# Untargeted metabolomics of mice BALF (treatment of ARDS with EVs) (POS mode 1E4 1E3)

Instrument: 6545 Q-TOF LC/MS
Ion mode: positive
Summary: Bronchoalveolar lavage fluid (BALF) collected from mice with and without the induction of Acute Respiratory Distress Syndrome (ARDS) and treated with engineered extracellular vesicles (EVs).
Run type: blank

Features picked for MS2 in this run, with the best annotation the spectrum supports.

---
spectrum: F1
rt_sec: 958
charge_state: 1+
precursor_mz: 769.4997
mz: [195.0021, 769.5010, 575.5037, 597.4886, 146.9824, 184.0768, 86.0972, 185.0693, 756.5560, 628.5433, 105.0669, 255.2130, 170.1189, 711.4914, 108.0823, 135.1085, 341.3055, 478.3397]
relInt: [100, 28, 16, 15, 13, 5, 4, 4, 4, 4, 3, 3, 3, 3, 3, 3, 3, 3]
ion: ["C3H9NaO6P+", "C40H75NaO10P+ (precursor)", null, null, "C2H5NaO4P+", null, null, null, null, null, null, null, null, null, null, null, null, null]
ID: Ion formula probably C40H75NaO10P+.

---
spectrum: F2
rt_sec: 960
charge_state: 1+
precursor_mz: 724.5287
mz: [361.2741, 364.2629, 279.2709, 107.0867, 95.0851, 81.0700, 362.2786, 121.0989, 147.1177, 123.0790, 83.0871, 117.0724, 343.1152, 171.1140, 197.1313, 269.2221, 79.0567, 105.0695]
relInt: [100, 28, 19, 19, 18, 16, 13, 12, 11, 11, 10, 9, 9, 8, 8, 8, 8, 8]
ion: ["C23H37O3+", null, "C19H35O+", "C8H11+", "C7H11+", "C6H9+", null, null, "C11H15+", "C8H11O+", "C6H11+", null, null, null, null, null, null, "C8H9+"]
ID: Composition C41H75NO7P+; not identified further. Estimated probability 0.98.

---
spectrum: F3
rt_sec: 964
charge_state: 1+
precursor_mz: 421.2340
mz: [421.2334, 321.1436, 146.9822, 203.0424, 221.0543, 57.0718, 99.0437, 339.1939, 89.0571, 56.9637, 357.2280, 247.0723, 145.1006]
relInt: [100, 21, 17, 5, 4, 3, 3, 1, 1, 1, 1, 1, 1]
ion: ["C18H39NaO7P+ (precursor)", "C12H27NaO6P+", "C2H5NaO4P+", "C6H13NaO4P+", "C6H15NaO5P+", null, "C5H7O2+", "C15H32O6P+ (C3H7NaO lost)", null, null, null, null, null]
ID: C18H39NaO7P+; most likely C18H39O7P as [M+Na]+. No structure assigned. Class: Organic phosphoric acids and derivatives. Estimated probability 0.98.
Ranked candidates for C18H39O7P [M+Na]+: 0.17 Tri(butoxyethyl)phosphate, CCCCOCCOP(=O)(OCCOCCCC)OCCOCCCC | 0.83 not listed

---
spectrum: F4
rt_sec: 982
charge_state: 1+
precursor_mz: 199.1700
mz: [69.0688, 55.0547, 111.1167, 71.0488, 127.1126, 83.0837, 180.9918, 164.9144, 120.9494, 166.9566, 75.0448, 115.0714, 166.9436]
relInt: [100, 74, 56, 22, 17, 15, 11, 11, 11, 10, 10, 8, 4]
ion: ["C5H9+", "C4H7+", "C8H15+ (C4H8O2 lost)", "C4H7O+", "C8H15O+ (C4H8O lost)", null, null, null, null, null, "C3H7O2+", null, null]
ID: Composition C12H23O2+; not identified further. Estimated probability 1.00.
Ranked candidates for C12H24O3 [M+H-H2O]+: 0.16 CC(C)C(=O)OCC(C)(C)C(O)C(C)C | 0.84 not listed

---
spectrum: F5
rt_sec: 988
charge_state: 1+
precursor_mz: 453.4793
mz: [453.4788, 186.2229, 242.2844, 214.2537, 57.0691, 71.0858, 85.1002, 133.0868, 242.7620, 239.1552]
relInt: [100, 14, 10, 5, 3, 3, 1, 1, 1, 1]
ion: ["C29H61N2O+ (precursor)", "C12H28N+", "C16H36N+", "C14H32N+", "C4H9+", "C5H11+", "C6H13+", null, null, null]
ID: Composition C29H61N2O+; not identified further. Class: Organic carbonic acids and derivatives. Estimated probability 1.00.

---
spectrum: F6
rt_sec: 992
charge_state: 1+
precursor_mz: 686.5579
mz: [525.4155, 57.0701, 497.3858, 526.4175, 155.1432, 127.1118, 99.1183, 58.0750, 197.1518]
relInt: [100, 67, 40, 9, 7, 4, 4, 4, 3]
ion: ["C31H57O6+", "C4H9+", "C29H53O6+", null, "C10H19O+", "C8H15O+", "C7H15+", null, null]
ID: C39H76NO8+; most likely C39H72O8 as [M+NH4]+. No structure assigned. Estimated probability 0.99.
Ranked candidates for C39H72O8 [M+NH4]+: 0.13 CCCCCCCCCC(=O)OCC(COC(=O)C(CC)CCCC)(COC(=O)C(CC)CCCC)COC(=O)C(CC)CCCC (in silico) | 0.87 not listed

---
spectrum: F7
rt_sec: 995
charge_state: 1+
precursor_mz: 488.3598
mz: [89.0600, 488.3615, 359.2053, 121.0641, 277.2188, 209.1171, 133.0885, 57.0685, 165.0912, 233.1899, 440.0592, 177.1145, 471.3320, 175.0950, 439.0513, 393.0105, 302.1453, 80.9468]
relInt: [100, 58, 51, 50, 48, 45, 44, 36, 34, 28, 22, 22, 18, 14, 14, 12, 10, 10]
ion: [null, "C26H50NO7+ (precursor)", "C18H31O7+", "C8H9O+", null, "C12H17O3+", null, "C4H9+", "C10H13O2+", "C16H25O+", null, null, "C26H47O7+ (NH3 lost)", "C8H15O4+", null, null, null, null]
ID: Composition C26H50NO7+; not identified further. Estimated probability 1.00.

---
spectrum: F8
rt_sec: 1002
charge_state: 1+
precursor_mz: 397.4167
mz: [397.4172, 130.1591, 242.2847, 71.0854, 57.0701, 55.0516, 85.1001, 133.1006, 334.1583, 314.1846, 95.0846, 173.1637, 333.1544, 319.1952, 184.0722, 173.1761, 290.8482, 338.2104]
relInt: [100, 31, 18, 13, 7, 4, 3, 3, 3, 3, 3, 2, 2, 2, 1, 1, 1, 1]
ion: ["C25H53N2O+ (precursor)", "C8H20N+", "C16H36N+", "C5H11+", "C4H9+", null, "C6H13+", "C10H13+", null, null, "C7H11+", "C9H21N2O+", null, null, null, null, null, null]
ID: C25H53N2O+; most likely C25H52N2O as [M+H]+. No structure assigned. Estimated probability 0.95.
Ranked candidates for C25H52N2O [M+H]+: 0.21 CCCCCCCCCCCCCCCCNC(=O)NCCCCCCCC (in silico) | 0.04 1,1,3-tris(2-ethylhexyl)urea, CCCCC(CC)CNC(=O)N(CC(CC)CCCC)CC(CC)CCCC | 0.75 not listed
